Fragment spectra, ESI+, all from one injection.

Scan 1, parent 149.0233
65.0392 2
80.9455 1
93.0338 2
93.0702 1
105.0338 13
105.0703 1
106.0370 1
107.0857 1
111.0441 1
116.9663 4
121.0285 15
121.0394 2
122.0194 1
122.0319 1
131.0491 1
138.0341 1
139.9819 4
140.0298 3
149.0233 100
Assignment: Ion formula C8H5O3+; adduct and structure open. (p = 0.99). tR 4.4 min.
Peak assignments: m/z 65.0392 C5H5+ (C3O3 lost); m/z 93.0338 C6H5O+ (C2O2 lost); m/z 105.0338 C7H5O+ (CO2 lost); m/z 121.0285 C7H5O2+ (CO lost); m/z 149.0233 C8H5O3+ (precursor)

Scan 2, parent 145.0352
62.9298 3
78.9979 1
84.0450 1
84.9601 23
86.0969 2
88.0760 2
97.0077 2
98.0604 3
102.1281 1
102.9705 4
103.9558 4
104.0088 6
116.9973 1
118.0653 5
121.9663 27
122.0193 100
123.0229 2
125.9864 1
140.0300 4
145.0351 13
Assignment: Unknown. tR 4.0 min.

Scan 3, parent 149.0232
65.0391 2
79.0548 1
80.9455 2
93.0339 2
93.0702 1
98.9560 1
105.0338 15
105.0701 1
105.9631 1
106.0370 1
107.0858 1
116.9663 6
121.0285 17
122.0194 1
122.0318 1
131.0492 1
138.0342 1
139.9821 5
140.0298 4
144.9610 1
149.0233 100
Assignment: Ion formula C8H5O3+; adduct and structure open. (p = 0.99). tR 3.9 min.
Peak assignments: m/z 65.0391 C5H5+ (C3O3 lost); m/z 93.0339 C6H5O+ (C2O2 lost); m/z 105.0338 C7H5O+ (CO2 lost); m/z 121.0285 C7H5O2+ (CO lost); m/z 149.0233 C8H5O3+ (precursor)

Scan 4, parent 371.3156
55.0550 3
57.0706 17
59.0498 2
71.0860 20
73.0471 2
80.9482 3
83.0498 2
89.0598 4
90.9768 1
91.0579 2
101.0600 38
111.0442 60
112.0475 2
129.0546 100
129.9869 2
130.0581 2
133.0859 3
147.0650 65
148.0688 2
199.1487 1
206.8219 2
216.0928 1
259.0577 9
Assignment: Level 2: Di(2-ethylhexyl) adipate | C22H42O4 | [M+H]+ | CCCCC(CC)COC(=O)CCCCC(=O)OCC(CC)CCCC. tR 4.1 min.
Peak assignments: m/z 55.0550 C4H7+; m/z 57.0706 C4H9+ from *CCCC; m/z 59.0498 C3H7O+; m/z 71.0860 C5H11+; m/z 83.0498 C5H7O+; m/z 101.0600 C5H9O2+; m/z 111.0442 C6H7O2+; m/z 129.0546 C6H9O3+; m/z 147.0650 C6H11O4+

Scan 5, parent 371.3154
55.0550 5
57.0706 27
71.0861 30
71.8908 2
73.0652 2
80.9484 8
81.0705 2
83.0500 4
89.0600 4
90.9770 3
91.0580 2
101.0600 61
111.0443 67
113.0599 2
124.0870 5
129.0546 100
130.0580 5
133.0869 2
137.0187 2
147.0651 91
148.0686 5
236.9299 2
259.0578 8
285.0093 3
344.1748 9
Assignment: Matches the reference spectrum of Di(2-ethylhexyl) adipate. Formula C22H42O4, ion [M+H]+, structure CCCCC(CC)COC(=O)CCCCC(=O)OCC(CC)CCCC. tR 4.3 min.
Peak assignments: m/z 55.0550 C4H7+; m/z 57.0706 C4H9+ from *CCCC; m/z 71.0861 C5H11+; m/z 83.0500 C5H7O+; m/z 101.0600 C5H9O2+; m/z 111.0443 C6H7O2+; m/z 129.0546 C6H9O3+; m/z 147.0651 C6H11O4+

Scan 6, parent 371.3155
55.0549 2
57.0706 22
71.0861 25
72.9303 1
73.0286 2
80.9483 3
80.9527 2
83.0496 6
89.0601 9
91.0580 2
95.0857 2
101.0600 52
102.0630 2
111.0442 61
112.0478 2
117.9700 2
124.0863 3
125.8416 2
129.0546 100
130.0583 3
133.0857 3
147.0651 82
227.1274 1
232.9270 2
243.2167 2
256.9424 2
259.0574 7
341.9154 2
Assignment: C22H42O4, seen as [M+H]+. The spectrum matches Di(2-ethylhexyl) adipate, CCCCC(CC)COC(=O)CCCCC(=O)OCC(CC)CCCC (MSI level 2). Regioisomers cannot be ruled out by MS2. tR 3.9 min.
Peak assignments: m/z 55.0549 C4H7+; m/z 57.0706 C4H9+ from *CCCC; m/z 71.0861 C5H11+; m/z 83.0496 C5H7O+; m/z 101.0600 C5H9O2+; m/z 111.0442 C6H7O2+; m/z 129.0546 C6H9O3+; m/z 147.0651 C6H11O4+

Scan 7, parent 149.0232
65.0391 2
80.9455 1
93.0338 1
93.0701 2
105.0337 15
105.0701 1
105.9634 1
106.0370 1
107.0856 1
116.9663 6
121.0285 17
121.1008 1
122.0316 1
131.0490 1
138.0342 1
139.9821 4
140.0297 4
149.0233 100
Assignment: Ion formula C8H5O3+; adduct and structure open. (p = 0.99). tR 4.1 min.
Peak assignments: m/z 65.0391 C5H5+ (C3O3 lost); m/z 93.0338 C6H5O+ (C2O2 lost); m/z 105.0337 C7H5O+ (CO2 lost); m/z 121.0285 C7H5O2+ (CO lost); m/z 149.0233 C8H5O3+ (precursor)

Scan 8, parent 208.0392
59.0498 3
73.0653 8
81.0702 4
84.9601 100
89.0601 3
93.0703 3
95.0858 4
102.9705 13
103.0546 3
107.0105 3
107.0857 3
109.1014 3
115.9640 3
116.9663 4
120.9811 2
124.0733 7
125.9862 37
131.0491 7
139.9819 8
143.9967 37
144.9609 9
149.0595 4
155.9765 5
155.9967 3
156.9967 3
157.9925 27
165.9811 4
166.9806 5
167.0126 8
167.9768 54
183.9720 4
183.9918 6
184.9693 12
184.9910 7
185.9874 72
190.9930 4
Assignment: No confident match or formula. tR 4.3 min.

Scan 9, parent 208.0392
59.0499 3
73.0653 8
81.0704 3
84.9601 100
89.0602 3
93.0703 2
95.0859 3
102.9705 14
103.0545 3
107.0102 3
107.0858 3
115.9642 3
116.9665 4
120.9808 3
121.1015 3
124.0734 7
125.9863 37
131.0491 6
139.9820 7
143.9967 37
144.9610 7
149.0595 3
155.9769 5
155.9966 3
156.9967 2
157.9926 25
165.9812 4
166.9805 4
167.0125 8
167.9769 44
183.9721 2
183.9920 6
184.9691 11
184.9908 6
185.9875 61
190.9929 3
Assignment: Not annotated. tR 4.4 min.

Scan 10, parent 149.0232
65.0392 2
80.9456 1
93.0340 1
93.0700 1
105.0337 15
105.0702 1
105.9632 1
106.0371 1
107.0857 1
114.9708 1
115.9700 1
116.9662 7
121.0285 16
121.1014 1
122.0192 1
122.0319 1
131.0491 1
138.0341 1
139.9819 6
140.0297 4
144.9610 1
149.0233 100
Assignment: Ion formula C8H5O3+; adduct and structure open. (p = 0.99). tR 3.8 min.
Peak assignments: m/z 65.0392 C5H5+ (C3O3 lost); m/z 93.0340 C6H5O+ (C2O2 lost); m/z 105.0337 C7H5O+ (CO2 lost); m/z 121.0285 C7H5O2+ (CO lost); m/z 149.0233 C8H5O3+ (precursor)

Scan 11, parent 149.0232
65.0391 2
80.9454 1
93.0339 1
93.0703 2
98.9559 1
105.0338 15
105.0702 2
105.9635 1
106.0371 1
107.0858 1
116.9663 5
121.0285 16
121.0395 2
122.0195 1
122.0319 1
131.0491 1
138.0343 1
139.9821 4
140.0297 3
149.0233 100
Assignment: Ion formula C8H5O3+; adduct and structure open. (p = 0.99). tR 4.2 min.
Peak assignments: m/z 65.0391 C5H5+ (C3O3 lost); m/z 93.0339 C6H5O+ (C2O2 lost); m/z 105.0338 C7H5O+ (CO2 lost); m/z 121.0285 C7H5O2+ (CO lost); m/z 149.0233 C8H5O3+ (precursor)

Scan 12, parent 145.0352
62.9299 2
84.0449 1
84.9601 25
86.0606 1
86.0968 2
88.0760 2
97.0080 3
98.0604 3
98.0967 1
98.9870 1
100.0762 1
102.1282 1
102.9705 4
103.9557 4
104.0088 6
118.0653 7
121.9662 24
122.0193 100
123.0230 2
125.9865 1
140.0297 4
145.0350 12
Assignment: Not annotated. tR 3.8 min.

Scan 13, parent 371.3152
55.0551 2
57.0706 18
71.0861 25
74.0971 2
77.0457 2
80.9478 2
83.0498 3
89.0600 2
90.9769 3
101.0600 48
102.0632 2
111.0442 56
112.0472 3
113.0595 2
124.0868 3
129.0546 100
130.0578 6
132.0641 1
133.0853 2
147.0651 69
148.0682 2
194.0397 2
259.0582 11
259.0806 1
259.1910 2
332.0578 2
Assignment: Di(2-ethylhexyl) adipate, C22H42O4, [M+H]+, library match (level 2). SMILES CCCCC(CC)COC(=O)CCCCC(=O)OCC(CC)CCCC. tR 4.2 min.
Peak assignments: m/z 55.0551 C4H7+; m/z 57.0706 C4H9+ from *CCCC; m/z 71.0861 C5H11+; m/z 83.0498 C5H7O+; m/z 101.0600 C5H9O2+; m/z 111.0442 C6H7O2+; m/z 129.0546 C6H9O3+; m/z 147.0651 C6H11O4+; m/z 259.1910 C14H27O4+ from *OC(=O)CCCCC(=O)OCC(CC)CCCC

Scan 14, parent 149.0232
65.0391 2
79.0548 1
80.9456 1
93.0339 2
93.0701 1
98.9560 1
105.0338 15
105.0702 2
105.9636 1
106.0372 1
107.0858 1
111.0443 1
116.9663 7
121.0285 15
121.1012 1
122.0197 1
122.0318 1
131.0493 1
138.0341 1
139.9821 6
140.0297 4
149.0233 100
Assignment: Ion formula C8H5O3+; adduct and structure open. (p = 0.99). tR 4.0 min.
Peak assignments: m/z 65.0391 C5H5+ (C3O3 lost); m/z 93.0339 C6H5O+ (C2O2 lost); m/z 105.0338 C7H5O+ (CO2 lost); m/z 121.0285 C7H5O2+ (CO lost); m/z 149.0233 C8H5O3+ (precursor)

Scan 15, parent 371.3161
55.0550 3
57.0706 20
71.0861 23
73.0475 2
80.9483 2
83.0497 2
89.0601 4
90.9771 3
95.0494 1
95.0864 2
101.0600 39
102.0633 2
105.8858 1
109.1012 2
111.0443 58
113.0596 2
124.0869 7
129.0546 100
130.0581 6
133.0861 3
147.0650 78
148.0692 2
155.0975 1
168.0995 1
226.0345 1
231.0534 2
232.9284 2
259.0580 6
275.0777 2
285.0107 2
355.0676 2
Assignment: Formula C22H42O4, ion [M+H]+. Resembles Di(2-ethylhexyl) adipate (CCCCC(CC)COC(=O)CCCCC(=O)OCC(CC)CCCC) but not peak for peak; possibly an isomer. Belongs to Lipids and lipid-like molecules > Fatty Acyls. tR 4.0 min.
Peak assignments: m/z 55.0550 C4H7+; m/z 57.0706 C4H9+; m/z 71.0861 C5H11+; m/z 83.0497 C5H7O+; m/z 101.0600 C5H9O2+; m/z 111.0443 C6H7O2+; m/z 129.0546 C6H9O3+; m/z 147.0650 C6H11O4+

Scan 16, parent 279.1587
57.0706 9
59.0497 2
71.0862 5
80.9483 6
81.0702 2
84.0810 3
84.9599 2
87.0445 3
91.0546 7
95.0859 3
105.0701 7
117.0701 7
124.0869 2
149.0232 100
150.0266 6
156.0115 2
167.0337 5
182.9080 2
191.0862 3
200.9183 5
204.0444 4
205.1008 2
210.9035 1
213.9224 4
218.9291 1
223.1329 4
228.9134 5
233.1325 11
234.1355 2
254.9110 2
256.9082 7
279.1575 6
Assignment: Ion C16H23O4+, likely [M+H]+ of C16H22O4; structure open. Class: Benzene and substituted derivatives. (p = 0.90). tR 4.3 min.
Chance of each structure for C16H22O4 [M+H]+: Octyl hydrogen phthalate, CCCCCCCCOC(=O)c1ccccc1C(=O)O, p=0.25; Diisobutyl phthalate, CC(C)COC(=O)c1ccccc1C(=O)OCC(C)C, p=0.07; MEHP, CCCCC(CC)COC(=O)c1ccccc1C(=O)O, p=0.06; something else, p=0.62
Peak assignments: m/z 57.0706 C4H9+; m/z 71.0862 C5H11+; m/z 91.0546 C7H7+; m/z 105.0701 C8H9+; m/z 117.0701 C9H9+; m/z 149.0232 C8H5O3+; m/z 167.0337 C8H7O4+; m/z 279.1575 C16H23O4+ (precursor)

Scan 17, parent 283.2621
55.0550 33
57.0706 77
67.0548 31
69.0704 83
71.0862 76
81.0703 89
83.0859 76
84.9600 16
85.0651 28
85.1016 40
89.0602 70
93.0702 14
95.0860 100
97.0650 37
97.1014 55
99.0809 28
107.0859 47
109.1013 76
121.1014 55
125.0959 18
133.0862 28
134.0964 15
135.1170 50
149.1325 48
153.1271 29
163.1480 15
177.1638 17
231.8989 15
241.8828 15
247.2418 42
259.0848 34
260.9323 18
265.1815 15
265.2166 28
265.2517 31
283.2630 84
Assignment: Tentative: FA 18:1 (C18H34O2, [M+H]+). Double-bond position and branching are not determined. Belongs to fatty acid. tR 4.3 min.
Peak assignments: m/z 55.0550 C4H7+; m/z 57.0706 C4H9+; m/z 67.0548 C5H7+; m/z 69.0704 C5H9+; m/z 71.0862 C5H11+; m/z 81.0703 C6H9+; m/z 83.0859 C6H11+; m/z 85.0651 C5H9O+; m/z 85.1016 C6H13+; m/z 93.0702 C7H9+; m/z 95.0860 C7H11+; m/z 97.0650 C6H9O+; m/z 97.1014 C7H13+; m/z 99.0809 C6H11O+; m/z 107.0859 C8H11+; m/z 109.1013 C8H13+; m/z 121.1014 C9H13+; m/z 125.0959 C8H13O+; m/z 135.1170 C10H15+; m/z 149.1325 C11H17+; m/z 247.2418 C18H31+ (2 H2O lost); m/z 265.2517 C18H33O+ (H2O lost); m/z 283.2630 C18H35O2+ (precursor)

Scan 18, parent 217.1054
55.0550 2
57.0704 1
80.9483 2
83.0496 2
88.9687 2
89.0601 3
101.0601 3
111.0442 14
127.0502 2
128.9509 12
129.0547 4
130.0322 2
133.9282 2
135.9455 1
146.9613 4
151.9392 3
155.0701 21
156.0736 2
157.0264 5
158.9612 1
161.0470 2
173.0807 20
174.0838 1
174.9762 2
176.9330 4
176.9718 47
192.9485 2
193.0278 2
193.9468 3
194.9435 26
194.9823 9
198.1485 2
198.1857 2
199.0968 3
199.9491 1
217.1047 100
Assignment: No annotation. tR 4.3 min.

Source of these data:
Instrument: Q Exactive
This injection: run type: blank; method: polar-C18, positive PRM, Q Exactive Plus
Project: Massive UTEP BB Pos PRM 04192019
Accession: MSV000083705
